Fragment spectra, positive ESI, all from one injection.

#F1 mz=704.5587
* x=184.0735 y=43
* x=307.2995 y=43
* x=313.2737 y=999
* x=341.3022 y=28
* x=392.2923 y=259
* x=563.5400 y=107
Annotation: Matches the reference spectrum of PE O-34:1: C39H78NO7P, ion [M+H]+. Retention 1174 s.
Peak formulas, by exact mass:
- 563.5400 C37H71O3+ (C2H8NO4P lost)
- 392.2923 C20H43NO4P+
- 313.2737 C19H37O3+

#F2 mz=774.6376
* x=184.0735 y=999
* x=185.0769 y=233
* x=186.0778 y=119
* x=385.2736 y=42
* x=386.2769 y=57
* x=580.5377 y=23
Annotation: [M+H]+ of PC O-36:1, C44H88NO7P (rule-based lipid annotation). Retention 1176 s.
Peak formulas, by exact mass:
- 385.2736 C25H37O3+

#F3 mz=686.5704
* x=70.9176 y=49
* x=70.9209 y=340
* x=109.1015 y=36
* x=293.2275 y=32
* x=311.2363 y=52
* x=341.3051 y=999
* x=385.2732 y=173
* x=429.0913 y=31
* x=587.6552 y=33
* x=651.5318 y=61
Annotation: Lipid: DG 18:0_22:6 (C43H72O5, [M+NH4]+). Retention 1177 s.
Peak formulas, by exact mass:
- 651.5318 C43H71O4+ (H2O + NH3 lost)
- 385.2732 C25H37O3+
- 341.3051 C21H41O3+
- 311.2363 C22H31O+

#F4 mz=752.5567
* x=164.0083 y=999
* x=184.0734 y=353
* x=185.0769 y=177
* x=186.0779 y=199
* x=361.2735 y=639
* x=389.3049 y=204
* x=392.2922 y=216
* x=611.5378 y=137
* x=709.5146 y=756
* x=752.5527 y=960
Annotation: Ion formula C41H80NNaO7P+; adduct and structure open. Likely class: Glycerophospholipids. This ion alone may not settle the call. Estimated probability 0.93. Retention 1178 s.
Peak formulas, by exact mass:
- 752.5527 C41H80NNaO7P+ precursor
- 709.5146 C39H75NaO7P+ (C2H5N lost)
- 611.5378 C39H72NaO3+ (C2H8NO4P lost)
- 389.3049 C25H41O3+
- 361.2735 C23H37O3+
- 164.0083 C2H8NNaO4P+

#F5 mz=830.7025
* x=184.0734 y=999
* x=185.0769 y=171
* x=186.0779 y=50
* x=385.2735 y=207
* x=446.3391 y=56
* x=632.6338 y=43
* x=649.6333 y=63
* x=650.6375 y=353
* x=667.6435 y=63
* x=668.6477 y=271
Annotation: Level 3: PC O-40:1 | C48H96NO7P | [M+H]+. Only the total of carbons and double bonds is known. Retention 1178 s.
Peak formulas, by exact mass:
- 632.6338 C42H82NO2+ (C6H15O5P lost)
- 446.3391 C24H49NO4P+
- 385.2735 C25H37O3+

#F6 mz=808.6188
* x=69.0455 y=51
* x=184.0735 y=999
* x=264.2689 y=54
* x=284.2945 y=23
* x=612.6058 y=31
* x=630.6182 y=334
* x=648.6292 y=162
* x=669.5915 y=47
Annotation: Precursor ion composition C47H87NO7P+; no structure assigned. Retention 1179 s.
Peak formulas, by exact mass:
- 648.6292 C42H82NO3+ (C5H5O4P lost)
- 630.6182 C42H80NO2+ (C5H7O5P lost)
- 264.2689 C18H34N+

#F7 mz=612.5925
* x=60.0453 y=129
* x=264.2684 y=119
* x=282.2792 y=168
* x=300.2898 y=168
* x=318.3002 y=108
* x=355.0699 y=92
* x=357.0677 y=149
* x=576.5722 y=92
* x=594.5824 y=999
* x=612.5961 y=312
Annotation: Lipid Cer 38:0;O3 (C38H77NO4, [M+H]+); chains and positions are not fixed. Estimated probability 0.92. Retention 1180 s.
Peak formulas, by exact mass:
- 612.5961 C38H78NO4+ precursor
- 594.5824 C38H76NO3+ (H2O lost)
- 576.5722 C38H74NO2+ (2 H2O lost)
- 318.3002 C18H40NO3+
- 300.2898 C18H38NO2+
- 282.2792 C18H36NO+
- 264.2684 C18H34N+
- 60.0453 C2H6NO+

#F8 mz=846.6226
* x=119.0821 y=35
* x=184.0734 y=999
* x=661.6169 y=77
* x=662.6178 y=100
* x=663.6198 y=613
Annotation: Lipid PS 40:1 (C46H88NO10P, [M+H]+); chains and positions are not fixed. Estimated probability 0.94. Retention 1182 s.

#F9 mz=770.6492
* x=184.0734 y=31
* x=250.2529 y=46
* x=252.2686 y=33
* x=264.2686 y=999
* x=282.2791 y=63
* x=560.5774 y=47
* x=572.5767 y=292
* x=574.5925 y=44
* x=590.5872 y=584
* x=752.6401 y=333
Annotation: hexosylceramide; HexCer 18:1;O2/21:0; C45H87NO8; [M+H]+. Double-bond positions are not determined. Retention 1182 s.
Peak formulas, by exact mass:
- 752.6401 C45H86NO7+ (H2O lost)
- 590.5872 C39H76NO2+ (C6H12O6 lost)
- 574.5925 C39H76NO+ (C6H12O7 lost)
- 572.5767 C39H74NO+ (C6H14O7 lost)
- 560.5774 C38H74NO+
- 282.2791 C18H36NO+
- 264.2686 C18H34N+
- 250.2529 C17H32N+

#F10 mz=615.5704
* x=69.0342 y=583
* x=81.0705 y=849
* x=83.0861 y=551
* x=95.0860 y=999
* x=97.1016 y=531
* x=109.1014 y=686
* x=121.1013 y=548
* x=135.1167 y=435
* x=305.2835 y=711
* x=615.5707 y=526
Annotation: Best ion formula, uncertain: C41H75O3+. Estimated probability 0.52. Retention 1183 s.
Structure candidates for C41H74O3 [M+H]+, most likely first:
- CCCCCC=CCC=CCCCCCCCCC1(CCCCCCCCC=CCC=CCCCCC)OCC(CCO)O1, p=41%
- something else, p=59%
Peak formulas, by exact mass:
- 615.5707 C41H75O3+ precursor
- 305.2835 C21H37O+
- 135.1167 C10H15+
- 121.1013 C9H13+
- 109.1014 C8H13+
- 97.1016 C7H13+
- 95.0860 C7H11+
- 83.0861 C6H11+
- 81.0705 C6H9+
- 69.0342 C4H5O+

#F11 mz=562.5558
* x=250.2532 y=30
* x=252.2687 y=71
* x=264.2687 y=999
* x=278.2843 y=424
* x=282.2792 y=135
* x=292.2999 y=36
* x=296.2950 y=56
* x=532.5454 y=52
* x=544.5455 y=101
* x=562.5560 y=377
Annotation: Ion formula C37H72NO2+; adduct and structure open. Estimated probability 1.00. Retention 1183 s.
Peak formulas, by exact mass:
- 562.5560 C37H72NO2+ precursor
- 544.5455 C37H70NO+ (H2O lost)
- 532.5454 C36H70NO+ (CH2O lost)
- 296.2950 C19H38NO+
- 282.2792 C18H36NO+
- 278.2843 C19H36N+
- 264.2687 C18H34N+
- 252.2687 C17H34N+

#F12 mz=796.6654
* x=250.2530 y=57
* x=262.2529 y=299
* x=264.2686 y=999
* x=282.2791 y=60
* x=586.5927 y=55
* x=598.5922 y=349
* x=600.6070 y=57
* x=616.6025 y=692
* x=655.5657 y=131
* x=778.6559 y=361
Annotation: Head-group and chain ions give hexosylceramide: HexCer 18:1;O2/23:1, C47H89NO8, [M+H]+. Double-bond positions are not determined. Retention 1184 s.
Peak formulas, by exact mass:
- 778.6559 C47H88NO7+ (H2O lost)
- 616.6025 C41H78NO2+ (C6H12O6 lost)
- 600.6070 C41H78NO+ (C6H12O7 lost)
- 598.5922 C41H76NO+ (C6H14O7 lost)
- 586.5927 C40H76NO+
- 282.2791 C18H36NO+
- 264.2686 C18H34N+
- 262.2529 C18H32N+
- 250.2530 C17H32N+

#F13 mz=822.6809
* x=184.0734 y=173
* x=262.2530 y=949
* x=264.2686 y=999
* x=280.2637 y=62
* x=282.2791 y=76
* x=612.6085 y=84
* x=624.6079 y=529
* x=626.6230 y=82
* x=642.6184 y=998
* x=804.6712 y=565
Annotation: [M+H]+ of HexCer 43:3;O2, C49H91NO8 (rule-based lipid annotation). Retention 1184 s.
Peak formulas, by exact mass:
- 804.6712 C49H90NO7+ (H2O lost)
- 642.6184 C43H80NO2+ (C6H12O6 lost)
- 626.6230 C43H80NO+ (C6H12O7 lost)
- 624.6079 C43H78NO+ (C6H14O7 lost)
- 612.6085 C42H78NO+
- 282.2791 C18H36NO+
- 280.2637 C18H34NO+
- 264.2686 C18H34N+
- 262.2530 C18H32N+

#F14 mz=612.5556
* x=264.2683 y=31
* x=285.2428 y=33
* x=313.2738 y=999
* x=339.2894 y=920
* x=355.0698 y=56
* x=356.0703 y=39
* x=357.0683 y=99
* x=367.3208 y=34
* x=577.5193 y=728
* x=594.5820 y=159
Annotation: Level 3: DG 16:0_18:1 | C37H70O5 | [M+NH4]+. Retention 1185 s.
Peak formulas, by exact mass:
- 577.5193 C37H69O4+ (H2O + NH3 lost)
- 339.2894 C21H39O3+
- 313.2738 C19H37O3+

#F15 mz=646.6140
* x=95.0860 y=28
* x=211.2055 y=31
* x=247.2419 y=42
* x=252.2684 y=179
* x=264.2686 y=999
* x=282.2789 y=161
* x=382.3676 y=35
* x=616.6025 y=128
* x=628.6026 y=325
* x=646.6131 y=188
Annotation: Fragments are those of a ceramide. Mass fits Cer 18:1;O2/24:2, C42H79NO3, as [M+H]+. Retention 1185 s.
Peak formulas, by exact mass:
- 646.6131 C42H80NO3+ precursor
- 628.6026 C42H78NO2+ (H2O lost)
- 616.6025 C41H78NO2+ (CH2O lost)
- 282.2789 C18H36NO+
- 264.2686 C18H34N+
- 252.2684 C17H34N+
- 247.2419 C18H31+

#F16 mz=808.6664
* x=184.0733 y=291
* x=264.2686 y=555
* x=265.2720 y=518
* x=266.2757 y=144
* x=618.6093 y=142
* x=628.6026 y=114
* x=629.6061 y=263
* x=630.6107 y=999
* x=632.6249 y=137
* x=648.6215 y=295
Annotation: Lipid: HexCer 18:1;O2/24:2 (C48H89NO8, [M+H]+). Double-bond positions are not determined. Retention 1185 s.
Peak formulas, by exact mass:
- 648.6215 C46H80O+•
- 632.6249 C46H80+•
- 630.6107 C46H78+•
- 629.6061 C39H81O5+ (C9H9NO3 lost)
- 628.6026 C42H78NO2+ (C6H12O6 lost)
- 618.6093 C45H78+•
- 264.2686 C18H34N+

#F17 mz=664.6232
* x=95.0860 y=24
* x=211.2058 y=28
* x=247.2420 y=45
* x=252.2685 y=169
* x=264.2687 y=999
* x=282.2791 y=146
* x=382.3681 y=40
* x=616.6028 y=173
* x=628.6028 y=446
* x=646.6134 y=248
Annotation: Ion C42H82NO4+, likely [M+H]+ of C42H81NO4; structure open. Estimated probability 0.97. Retention 1186 s.
Peak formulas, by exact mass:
- 646.6134 C42H80NO3+ (H2O lost)
- 628.6028 C42H78NO2+ (2 H2O lost)
- 616.6028 C41H78NO2+ (CH4O2 lost)
- 382.3681 C24H48NO2+
- 282.2791 C18H36NO+
- 264.2687 C18H34N+
- 252.2685 C17H34N+
- 247.2420 C18H31+

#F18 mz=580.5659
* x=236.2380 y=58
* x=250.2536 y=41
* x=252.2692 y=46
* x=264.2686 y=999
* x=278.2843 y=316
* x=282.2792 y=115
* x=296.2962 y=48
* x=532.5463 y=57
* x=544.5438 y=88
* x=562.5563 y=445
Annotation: Level 3: Cer 37:1;O2 | C37H73NO3 | [M+H]+. Retention 1186 s.
Peak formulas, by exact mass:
- 562.5563 C37H72NO2+ (H2O lost)
- 544.5438 C37H70NO+ (2 H2O lost)
- 532.5463 C36H70NO+ (CH4O2 lost)
- 282.2792 C18H36NO+
- 278.2843 C19H36N+
- 264.2686 C18H34N+
- 252.2692 C17H34N+
- 250.2536 C17H32N+
- 236.2380 C16H30N+

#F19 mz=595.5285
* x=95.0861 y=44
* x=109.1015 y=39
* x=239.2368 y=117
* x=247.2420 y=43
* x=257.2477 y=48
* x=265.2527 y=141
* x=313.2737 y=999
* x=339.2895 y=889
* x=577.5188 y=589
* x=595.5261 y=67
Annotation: Best ion formula, uncertain: C37H71O5+. Retention 1188 s.
Peak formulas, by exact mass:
- 595.5261 C37H71O5+ precursor
- 577.5188 C37H69O4+ (H2O lost)
- 339.2895 C21H39O3+
- 313.2737 C19H37O3+
- 265.2527 C18H33O+
- 257.2477 C16H33O2+
- 247.2420 C18H31+
- 239.2368 C16H31O+
- 95.0861 C7H11+

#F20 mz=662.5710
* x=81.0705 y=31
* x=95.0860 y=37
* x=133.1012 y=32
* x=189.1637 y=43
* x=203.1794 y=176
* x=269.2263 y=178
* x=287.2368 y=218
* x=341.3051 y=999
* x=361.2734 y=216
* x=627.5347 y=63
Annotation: Fragments are those of a diacylglycerol. Mass fits DG 18:0_20:4, C41H72O5, as [M+NH4]+. Double-bond positions are not determined. Retention 1189 s.
Peak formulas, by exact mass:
- 627.5347 C41H71O4+ (H2O + NH3 lost)
- 361.2734 C23H37O3+
- 341.3051 C21H41O3+
- 287.2368 C20H31O+
- 269.2263 C20H29+
- 203.1794 C15H23+
- 189.1637 C14H21+

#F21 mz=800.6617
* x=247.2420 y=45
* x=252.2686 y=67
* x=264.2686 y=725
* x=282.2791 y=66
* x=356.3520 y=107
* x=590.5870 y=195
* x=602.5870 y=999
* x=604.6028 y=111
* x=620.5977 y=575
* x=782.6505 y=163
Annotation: Ion C46H90NO9+, likely [M+H]+ of C46H89NO9; structure open. Estimated probability 0.97. Retention 1190 s.
Peak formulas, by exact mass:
- 782.6505 C46H88NO8+ (H2O lost)
- 620.5977 C40H78NO3+ (C6H12O6 lost)
- 604.6028 C40H78NO2+ (C6H12O7 lost)
- 602.5870 C40H76NO2+ (C6H14O7 lost)
- 590.5870 C39H76NO2+
- 356.3520 C22H46NO2+
- 282.2791 C18H36NO+
- 264.2686 C18H34N+
- 252.2686 C17H34N+
- 247.2420 C18H31+

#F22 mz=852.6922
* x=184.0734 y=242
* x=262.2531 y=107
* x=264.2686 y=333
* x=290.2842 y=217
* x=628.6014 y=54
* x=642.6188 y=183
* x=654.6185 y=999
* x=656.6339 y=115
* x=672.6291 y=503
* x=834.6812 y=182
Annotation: Ion C50H94NO9+, likely [M+H]+ of C50H93NO9; structure open. Estimated probability 0.90. Retention 1192 s.
Peak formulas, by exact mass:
- 834.6812 C50H92NO8+ (H2O lost)
- 672.6291 C44H82NO3+ (C6H12O6 lost)
- 656.6339 C44H82NO2+ (C6H12O7 lost)
- 654.6185 C44H80NO2+ (C6H14O7 lost)
- 642.6188 C43H80NO2+
- 628.6014 C42H78NO2+
- 290.2842 C20H36N+
- 264.2686 C18H34N+
- 262.2531 C18H32N+

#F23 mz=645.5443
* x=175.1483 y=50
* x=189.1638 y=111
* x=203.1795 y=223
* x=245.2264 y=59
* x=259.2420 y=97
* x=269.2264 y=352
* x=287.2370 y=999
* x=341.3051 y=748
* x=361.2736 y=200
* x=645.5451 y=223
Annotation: Ion C41H73O5+, likely [M+H]+ of C41H72O5; structure open. Estimated probability 0.99. Retention 1193 s.
Peak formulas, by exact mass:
- 645.5451 C41H73O5+ precursor
- 361.2736 C23H37O3+
- 341.3051 C21H41O3+
- 287.2370 C20H31O+
- 269.2264 C20H29+
- 259.2420 C19H31+
- 245.2264 C18H29+
- 203.1795 C15H23+
- 189.1638 C14H21+
- 175.1483 C13H19+

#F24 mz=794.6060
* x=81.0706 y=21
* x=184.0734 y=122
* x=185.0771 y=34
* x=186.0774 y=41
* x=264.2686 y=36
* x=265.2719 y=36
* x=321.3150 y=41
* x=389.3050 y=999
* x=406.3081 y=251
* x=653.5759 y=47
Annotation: Ion formula C46H85NO7P+; adduct and structure open. Estimated probability 0.99. Retention 1193 s.
Peak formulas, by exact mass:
- 406.3081 C21H45NO4P+
- 389.3050 C25H41O3+
- 321.3150 C22H41O+

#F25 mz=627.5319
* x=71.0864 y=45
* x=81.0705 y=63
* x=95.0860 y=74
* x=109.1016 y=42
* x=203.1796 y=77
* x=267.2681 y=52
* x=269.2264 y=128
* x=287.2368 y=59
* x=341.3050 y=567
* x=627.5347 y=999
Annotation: Ion C41H71O4+, likely [M+H-H2O]+ of C41H72O5; structure open. Estimated probability 0.92. Retention 1194 s.
Peak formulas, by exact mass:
- 627.5347 C41H71O4+ precursor
- 341.3050 C21H41O3+
- 287.2368 C20H31O+
- 269.2264 C20H29+
- 267.2681 C18H35O+
- 203.1796 C15H23+
- 109.1016 C8H13+
- 95.0860 C7H11+
- 81.0705 C6H9+
- 71.0864 C5H11+

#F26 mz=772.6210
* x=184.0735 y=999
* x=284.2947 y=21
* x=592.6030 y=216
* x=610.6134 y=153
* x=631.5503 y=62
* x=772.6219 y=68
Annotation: Lipid: PC O-36:2 (C44H86NO7P, [M+H]+). Retention 1194 s.
Peak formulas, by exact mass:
- 772.6219 C44H87NO7P+ precursor
- 610.6134 C39H80NO3+ (C5H7O4P lost)
- 592.6030 C39H78NO2+ (C5H9O5P lost)

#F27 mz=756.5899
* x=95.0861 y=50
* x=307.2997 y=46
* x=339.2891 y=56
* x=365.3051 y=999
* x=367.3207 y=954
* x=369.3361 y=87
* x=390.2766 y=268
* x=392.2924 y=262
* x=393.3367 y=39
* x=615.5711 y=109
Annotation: Ion C43H83NO7P+, likely [M+H]+ of C43H82NO7P; structure open. Estimated probability 0.98. Retention 1195 s.
Peak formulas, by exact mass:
- 615.5711 C41H75O3+ (C2H8NO4P lost)
- 392.2924 C20H43NO4P+
- 390.2766 C20H41NO4P+
- 369.3361 C23H45O3+
- 367.3207 C23H43O3+
- 365.3051 C23H41O3+
- 339.2891 C21H39O3+
- 307.2997 C21H39O+
- 95.0861 C7H11+

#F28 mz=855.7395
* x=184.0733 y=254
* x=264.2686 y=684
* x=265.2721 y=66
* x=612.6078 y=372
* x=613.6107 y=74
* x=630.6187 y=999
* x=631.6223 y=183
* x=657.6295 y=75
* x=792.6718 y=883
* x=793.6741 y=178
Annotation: Ion C50H99N2O8+, likely [M+NH4]+ of C50H95NO8; structure open. Estimated probability 0.90. Retention 1195 s.
Peak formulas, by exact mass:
- 792.6718 C48H90NO7+ (C2H9NO lost)
- 630.6187 C42H80NO2+
- 264.2686 C18H34N+

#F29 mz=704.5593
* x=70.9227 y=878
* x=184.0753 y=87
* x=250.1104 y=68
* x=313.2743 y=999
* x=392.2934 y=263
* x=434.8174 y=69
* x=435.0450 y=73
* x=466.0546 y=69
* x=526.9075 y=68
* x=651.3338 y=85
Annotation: Ion C39H79NO7P+, likely [M+H]+ of C39H78NO7P; structure open. Likely class: Glycerophospholipids. Estimated probability 0.94. Retention 1196 s.
Peak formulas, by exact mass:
- 392.2934 C20H43NO4P+
- 313.2743 C19H37O3+

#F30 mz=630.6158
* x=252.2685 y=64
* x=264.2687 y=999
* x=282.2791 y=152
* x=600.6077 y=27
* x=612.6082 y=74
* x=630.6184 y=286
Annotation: Ion formula C42H80NO2+; adduct and structure open. Likely class: Sphingolipids. Estimated probability 1.00. Retention 1196 s.
Peak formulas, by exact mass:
- 630.6184 C42H80NO2+ precursor
- 612.6082 C42H78NO+ (H2O lost)
- 282.2791 C18H36NO+
- 264.2687 C18H34N+
- 252.2685 C17H34N+

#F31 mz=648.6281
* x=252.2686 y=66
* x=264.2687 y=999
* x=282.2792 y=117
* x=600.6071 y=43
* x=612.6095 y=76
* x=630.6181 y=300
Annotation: [M+H]+ of Cer 18:1;O2/24:1, C42H81NO3 (rule-based lipid annotation). Retention 1196 s.
Peak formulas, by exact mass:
- 630.6181 C42H80NO2+ (H2O lost)
- 612.6095 C42H78NO+ (2 H2O lost)
- 600.6071 C41H78NO+ (CH4O2 lost)
- 282.2792 C18H36NO+
- 264.2687 C18H34N+
- 252.2686 C17H34N+

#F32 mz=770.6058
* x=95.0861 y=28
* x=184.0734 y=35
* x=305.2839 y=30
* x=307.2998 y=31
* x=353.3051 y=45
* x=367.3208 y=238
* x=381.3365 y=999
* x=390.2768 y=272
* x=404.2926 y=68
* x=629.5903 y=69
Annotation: Ion C44H85NO7P+, likely [M+H]+ of C44H84NO7P; structure open. Estimated probability 0.98. Retention 1197 s.
Peak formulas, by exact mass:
- 404.2926 C21H43NO4P+
- 390.2768 C20H41NO4P+
- 381.3365 C24H45O3+
- 367.3208 C23H43O3+
- 353.3051 C22H41O3+

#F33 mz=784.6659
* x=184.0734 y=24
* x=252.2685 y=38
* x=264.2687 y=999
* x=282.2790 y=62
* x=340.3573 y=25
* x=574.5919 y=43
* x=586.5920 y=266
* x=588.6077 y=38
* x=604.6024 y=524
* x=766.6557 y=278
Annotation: hexosylceramide; HexCer 18:1;O2/22:0; C46H89NO8; [M+H]+. Retention 1198 s.
Peak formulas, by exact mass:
- 766.6557 C46H88NO7+ (H2O lost)
- 604.6024 C40H78NO2+ (C6H12O6 lost)
- 586.5920 C40H76NO+ (C6H14O7 lost)
- 574.5919 C39H76NO+
- 282.2790 C18H36NO+
- 264.2687 C18H34N+

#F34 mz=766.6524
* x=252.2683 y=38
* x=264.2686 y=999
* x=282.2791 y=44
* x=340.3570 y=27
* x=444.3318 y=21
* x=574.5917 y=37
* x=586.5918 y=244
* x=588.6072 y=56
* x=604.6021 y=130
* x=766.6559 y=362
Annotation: Ion formula C46H88NO7+; adduct and structure open. Estimated probability 1.00. Retention 1198 s.
Peak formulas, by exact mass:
- 766.6559 C46H88NO7+ precursor
- 604.6021 C40H78NO2+ (C6H10O5 lost)
- 588.6072 C40H78NO+ (C6H10O6 lost)
- 586.5918 C40H76NO+ (C6H12O6 lost)
- 282.2791 C18H36NO+
- 264.2686 C18H34N+

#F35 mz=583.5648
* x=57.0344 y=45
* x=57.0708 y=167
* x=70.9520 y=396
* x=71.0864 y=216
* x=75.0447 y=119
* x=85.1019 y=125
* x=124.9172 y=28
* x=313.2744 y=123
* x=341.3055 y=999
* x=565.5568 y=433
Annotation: Ion formula C37H75O4+; adduct and structure open. Likely class: Glycerolipids. Estimated probability 1.00. Retention 1200 s.
Peak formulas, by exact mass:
- 565.5568 C37H73O3+ (H2O lost)
- 341.3055 C21H41O3+
- 313.2744 C19H37O3+
- 85.1019 C6H13+
- 75.0447 C3H7O2+
- 71.0864 C5H11+
- 57.0708 C4H9+
- 57.0344 C3H5O+

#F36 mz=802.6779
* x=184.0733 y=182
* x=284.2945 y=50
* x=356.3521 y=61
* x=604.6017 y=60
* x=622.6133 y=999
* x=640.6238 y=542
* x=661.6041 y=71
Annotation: Lipid HexCer 40:0;O3 (C46H91NO9, [M+H]+); chains and positions are not fixed. Estimated probability 0.97. Retention 1200 s.
Peak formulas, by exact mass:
- 640.6238 C40H82NO4+ (C6H10O5 lost)
- 622.6133 C40H80NO3+ (C6H12O6 lost)
- 604.6017 C40H78NO2+ (C6H14O7 lost)
- 356.3521 C22H46NO2+
- 284.2945 C18H38NO+

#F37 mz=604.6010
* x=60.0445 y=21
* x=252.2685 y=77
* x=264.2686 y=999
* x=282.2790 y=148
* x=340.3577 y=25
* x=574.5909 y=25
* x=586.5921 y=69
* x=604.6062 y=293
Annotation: Ion formula C40H78NO2+; adduct and structure open. Estimated probability 1.00. Co-elutes with F33, which gives this ion as a fragment: possibly formed in the source. Retention 1201 s.
Peak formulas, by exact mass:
- 604.6062 C40H78NO2+ precursor
- 586.5921 C40H76NO+ (H2O lost)
- 282.2790 C18H36NO+
- 264.2686 C18H34N+
- 252.2685 C17H34N+

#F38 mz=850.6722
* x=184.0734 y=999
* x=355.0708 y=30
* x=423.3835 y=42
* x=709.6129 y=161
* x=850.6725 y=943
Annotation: [M+H]+ of PC O-42:5, C50H92NO7P (rule-based lipid annotation). Retention 1203 s.
Peak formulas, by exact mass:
- 850.6725 C50H93NO7P+ precursor
- 423.3835 C27H51O3+

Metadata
Sample origin: Mus musculus
MS platform: Q Exactive
Sample: extract: chloroform lipid extract, 3x diluted; material: whole brain; genotype: wild type
Title: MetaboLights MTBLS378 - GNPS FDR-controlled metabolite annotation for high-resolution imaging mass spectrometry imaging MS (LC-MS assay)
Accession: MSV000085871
